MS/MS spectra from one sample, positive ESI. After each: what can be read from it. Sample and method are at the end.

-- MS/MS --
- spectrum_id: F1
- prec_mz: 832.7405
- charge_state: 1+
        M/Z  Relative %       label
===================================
   832.7447         100 C52H98NO6+ precursor
   575.5071          18 C37H67O4+
   559.4716          13 C36H63O4+
   561.4858          11 C36H65O4+
   573.4908           9 C37H65O4+
   535.4719           8 C34H63O4+
   184.0710           6
   537.4877           6 C34H65O4+
   815.7010           5
   814.8014           4
   797.6928           4
   533.4584           4 C34H61O4+
   563.5020           3 C36H67O4+
   547.4806           3
   773.5130           3
   545.4543           2 C35H61O4+
   814.8231           2
   745.5553           2
   649.5044           1
   311.2549           1
   559.5056           1
   551.5203           1
   337.2713           1
   649.5336           1
   589.5269           1
   313.2752           1 C19H37O3+
   577.5333           1
   549.5161           1
   773.5436           1
   337.2556           1
   121.1030           1
   603.5076           1
   603.5353           1
   601.5121           1
   587.5161           1
    88.1136           1
The ion is best explained as C52H98NO6+. Retention 604 s.

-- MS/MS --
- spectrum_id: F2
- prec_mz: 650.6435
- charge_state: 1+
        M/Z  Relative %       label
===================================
   632.6328         100 C42H82NO2+
   264.2676          48  C18H34N+
   650.6406          27 C42H84NO3+ precursor
   614.6223          12 C42H80NO+
   282.2785           6 C18H36NO+
   252.2684           5  C17H34N+
   602.6185           3
Level 3: Cer 18:1;O2/24:0 | C42H83NO3 | [M+H]+. Retention 532 s.

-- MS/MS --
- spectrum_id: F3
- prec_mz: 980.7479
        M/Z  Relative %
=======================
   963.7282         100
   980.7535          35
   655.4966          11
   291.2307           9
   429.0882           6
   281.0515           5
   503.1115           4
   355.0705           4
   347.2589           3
Unassigned. Retention 580 s.

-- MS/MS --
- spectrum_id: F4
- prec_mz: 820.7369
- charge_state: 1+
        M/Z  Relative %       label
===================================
   820.7392         100 C51H98NO6+ precursor
   547.4722          46 C35H63O4+
   575.5010          44 C37H67O4+
   523.4727          33 C33H63O4+
   549.4865          23 C35H65O4+
   521.4609           8
   577.5258           3
   603.5340           2 C39H71O4+
   263.2350           2
   803.7067           2
Lipid: TG 48:2 (C51H94O6, [M+NH4]+). Sum composition; the individual chains are not resolved. Retention 607 s.

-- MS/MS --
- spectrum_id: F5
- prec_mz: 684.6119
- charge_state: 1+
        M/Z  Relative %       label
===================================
   684.6167         100 C41H82NO6+ precursor
   467.4065          30
   411.3482          20 C25H47O4+
   439.3810          18 C27H51O4+
   383.3178          10 C23H43O4+
   551.5027          10 C35H67O4+
   523.4671           8
   580.5334           5 C36H70NO4+
   495.4331           4
   529.4570           3
   495.4485           3
   579.5286           3
   523.4897           2
   341.0222           2
   473.4016           1
   183.1730           1
   429.0866           1
   155.1467           1
   161.0937           1
   545.4785           1
   400.9850           1
[M+NH4]+ of TG 38:0, C41H78O6 (rule-based lipid annotation). Retention 548 s.

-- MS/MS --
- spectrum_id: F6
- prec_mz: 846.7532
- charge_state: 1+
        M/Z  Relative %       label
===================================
   846.7537         100 C53H100NO6+ precursor
   549.4872          46 C35H65O4+
   575.5031          45 C37H67O4+
   573.4871          40 C37H65O4+
   547.4723          19 C35H63O4+
   601.5180          16 C39H69O4+
   829.7278           8 C53H97O6+
   263.2371           2
   577.5189           1
   811.7152           1
   603.5319           1
Level 3: TG 50:3 | C53H96O6 | [M+NH4]+. Retention 609 s.

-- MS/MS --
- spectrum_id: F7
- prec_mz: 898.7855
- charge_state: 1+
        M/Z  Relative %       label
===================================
   898.7856         100 C57H104NO6+ precursor
   601.5200          51 C39H69O4+
   599.5043          37 C39H67O4+
   881.7587          19 C57H101O6+
   603.5355           6 C39H71O4+
   552.5054           5
   625.5134           4
   553.5094           4
   575.5035           2
   551.5052           2
   624.5044           2
   863.7509           2
   263.2372           1
   597.4861           1
Level 3: TG 54:5 | C57H100O6 | [M+NH4]+. Retention 615 s.

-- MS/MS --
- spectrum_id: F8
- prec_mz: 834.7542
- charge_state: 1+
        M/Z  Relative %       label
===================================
   834.7515         100 C52H100NO6+ precursor
   561.4892          28 C36H65O4+
   537.4855          22 C34H65O4+
   575.5040          21 C37H67O4+
   577.5178          12 C37H69O4+
   563.4966           7
   184.0726           7
   551.5084           6
   535.4733           5 C34H63O4+
   549.4879           4 C35H65O4+
   547.4691           4
   589.5235           2
   533.4630           2
   651.5322           1
   263.2390           1
   313.2718           1
   817.7258           1
   591.5424           1
   239.2339           1
   603.5461           1
   579.5189           1
   535.4387           1
   563.5235           1
Level 3: TG 49:2 | C52H96O6 | [M+NH4]+. Only the total of carbons and double bonds is known. Retention 617 s.

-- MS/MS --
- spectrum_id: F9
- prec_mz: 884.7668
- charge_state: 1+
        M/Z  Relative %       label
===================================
   884.7728         100 C56H102NO6+ precursor
   580.8304          71
   579.8235          51
   581.8336          33
   612.8832          31
   587.5075          18
   611.8857          17
   613.8910          13
   599.5013          10 C39H67O4+
   867.5912           9
   611.8627           7
   597.4816           7
   867.7448           7 C56H99O6+
   625.5240           5
   783.5629           4
   582.8336           4
   610.8847           4
   866.8528           4
   582.8497           4
   867.5443           4
   585.4760           3
   867.7809           3
   826.6792           3
   589.5289           3
   133.0889           2
   578.8184           2
   537.4936           2
   321.2460           2
   783.5887           1
   611.4905           1
Lipid: TG 53:5 (C56H98O6, [M+NH4]+). Retention 610 s.

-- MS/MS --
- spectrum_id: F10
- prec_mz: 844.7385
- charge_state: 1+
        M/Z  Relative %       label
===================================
   844.7394         100 C53H98NO6+ precursor
   547.4722          32 C35H63O4+
   599.5040          18 C39H67O4+
   573.4883          18 C37H65O4+
   827.7144          12 C53H95O6+
   549.4885          10 C35H65O4+
   571.4716           9 C37H63O4+
   545.4584           5 C35H61O4+
   575.5034           4 C37H67O4+
   601.5203           2 C39H69O4+
   809.7017           2 C53H93O5+
   263.2361           1
   261.2212           1
triacylglycerol; TG 50:4; C53H94O6; [M+NH4]+. Retention 597 s.

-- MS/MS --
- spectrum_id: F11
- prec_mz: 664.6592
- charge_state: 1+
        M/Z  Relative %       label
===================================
   646.6487         100 C43H84NO2+
   264.2686          40  C18H34N+
   647.4335          28
   664.6640          20 C43H86NO3+ precursor
   628.6365          12 C43H82NO+
   277.2135           9
   282.2769           6
   382.4027           5 C25H52NO+
   535.3071           5
   233.1909           5  C16H25O+
   252.2713           4
   133.0838           4
   321.2407           3
   177.1120           3
   616.6472           3
    89.0587           2
[M+H]+ of Cer 18:1;O2/25:0, C43H85NO3 (rule-based lipid annotation). Retention 540 s.

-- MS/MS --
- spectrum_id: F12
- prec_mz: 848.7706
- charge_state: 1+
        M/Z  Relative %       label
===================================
   848.7704         100 C53H102NO6+ precursor
   575.5030          61 C37H67O4+
   549.4852          27 C35H65O4+
   551.5047          23 C35H67O4+
   577.5165          19 C37H69O4+
   603.5347           6 C39H71O4+
   831.7371           3
   263.2356           2
   547.4722           1
triacylglycerol; TG 50:2; C53H98O6; [M+NH4]+. Retention 617 s.

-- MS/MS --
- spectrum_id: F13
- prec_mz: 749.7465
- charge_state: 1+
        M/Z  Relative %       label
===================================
   632.6333         100 C42H82NO2+
   650.6434          30 C42H84NO3+
   749.7507          27 C48H97N2O3+ precursor
   264.2690          25  C18H34N+
   614.6228          10
   282.2812           3
   252.2687           2
Lipid Cer 48:2;O2 (C48H93NO3, [M+NH4]+); chains and positions are not fixed. Retention 533 s.

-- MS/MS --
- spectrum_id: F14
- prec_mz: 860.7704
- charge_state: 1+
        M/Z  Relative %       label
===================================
   860.7673         100 C54H102NO6+ precursor
   563.5005          35
   561.4841          20
   601.5229          18 C39H69O4+
   587.5038          18 C38H67O4+
   575.5027          17 C37H67O4+
   843.7429           7 C54H99O6+
   589.5183           7 C38H69O4+
   573.4850           5 C37H65O4+
   577.5163           2 C37H69O4+
   559.4659           1
   603.5251           1
   565.5162           1
   263.2355           1
   825.7372           1
   313.2708           1
   615.5148           1
   339.2894           1
Level 3: TG 51:3 | C54H98O6 | [M+NH4]+. Only the total of carbons and double bonds is known. Retention 617 s.

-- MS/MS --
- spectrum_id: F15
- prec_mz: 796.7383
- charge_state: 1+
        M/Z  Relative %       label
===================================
   523.4718         100 C33H63O4+
   796.7403          91 C49H98NO6+ precursor
   551.5040          49 C35H67O4+
   779.5212           4
   537.4889           3
   495.4387           3
triacylglycerol; TG 46:0; C49H94O6; [M+NH4]+. Retention 616 s.

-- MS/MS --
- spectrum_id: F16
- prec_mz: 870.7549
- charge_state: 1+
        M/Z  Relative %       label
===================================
   870.7535         100 C55H100NO6+ precursor
   573.4866          36 C37H65O4+
   599.5025          24 C39H67O4+
   853.7286          13 C55H97O6+
   575.5035          11 C37H67O4+
   597.4872           6 C39H65O4+
   571.4724           6 C37H63O4+
   601.5181           2 C39H69O4+
   835.7249           2
   525.4749           1
   523.4700           1
   263.2356           1
   261.2203           1
   524.4794           1
   867.9458           1
   337.2755           1
   625.5222           1
   311.2574           1
Level 3: TG 52:5 | C55H96O6 | [M+NH4]+. Retention 599 s.

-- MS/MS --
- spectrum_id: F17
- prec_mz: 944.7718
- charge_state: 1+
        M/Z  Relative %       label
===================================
   944.7669         100 C61H102NO6+ precursor
   886.6760          16
   599.5023          11 C39H67O4+
   623.5034           7 C41H67O4+
   625.5210           4 C41H69O4+
   927.7510           2
   649.5253           2 C39H71NO6+•
   313.2782           2 C22H35N+•
   927.7279           2
   645.4876           1 C43H65O4+
   875.7297           1
   647.4910           1
   339.2907           1 C21H39O3+
   886.6229           1
   293.2284           1
   203.1794           1   C15H23+
   263.2305           1
   385.2659           1
   645.4652           1
   625.5477           1
   597.4739           1
Level 3: TG 58:10 | C61H98O6 | [M+NH4]+. Retention 598 s.

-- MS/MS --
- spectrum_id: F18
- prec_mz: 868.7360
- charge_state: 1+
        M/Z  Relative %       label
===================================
   868.7368         100 C55H98NO6+ precursor
   573.4893          13 C37H65O4+
   571.4742          13 C37H63O4+
   851.7167          11 C55H95O6+
   597.4911          10 C39H65O4+
   595.4735           4 C39H63O4+
   599.5084           3
   569.4579           3 C37H61O4+
   575.5041           3 C37H67O4+
   547.4711           2 C35H63O4+
   601.5176           2 C39H69O4+
   833.7132           1
   810.6110           1
   625.5187           1 C41H69O4+
   261.2196           1
   523.4591           1
   781.5626           1
   623.5043           1 C41H67O4+
   808.5977           1
   263.2396           1
   317.2510           1
   783.5679           1
   549.4841           1
   521.4419           1
   783.6091           1
Lipid: TG 52:6 (C55H94O6, [M+NH4]+). Only the total of carbons and double bonds is known. Retention 589 s.

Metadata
Source: Rattus norvegicus
Study design: Rats selectively bred for low (LCR) or high (HCR) running capacity were sampled at rest or after 10 minutes of exercise. Mitochondria isolated from gastrocnemius muscle were profiled by lipidomics-style LC-MS. The design compares exercise versus rest and the two lines.
Strain: low capacity runner (LCR)
Method: positive mode
Treatment: 10 minutes exercise
Material: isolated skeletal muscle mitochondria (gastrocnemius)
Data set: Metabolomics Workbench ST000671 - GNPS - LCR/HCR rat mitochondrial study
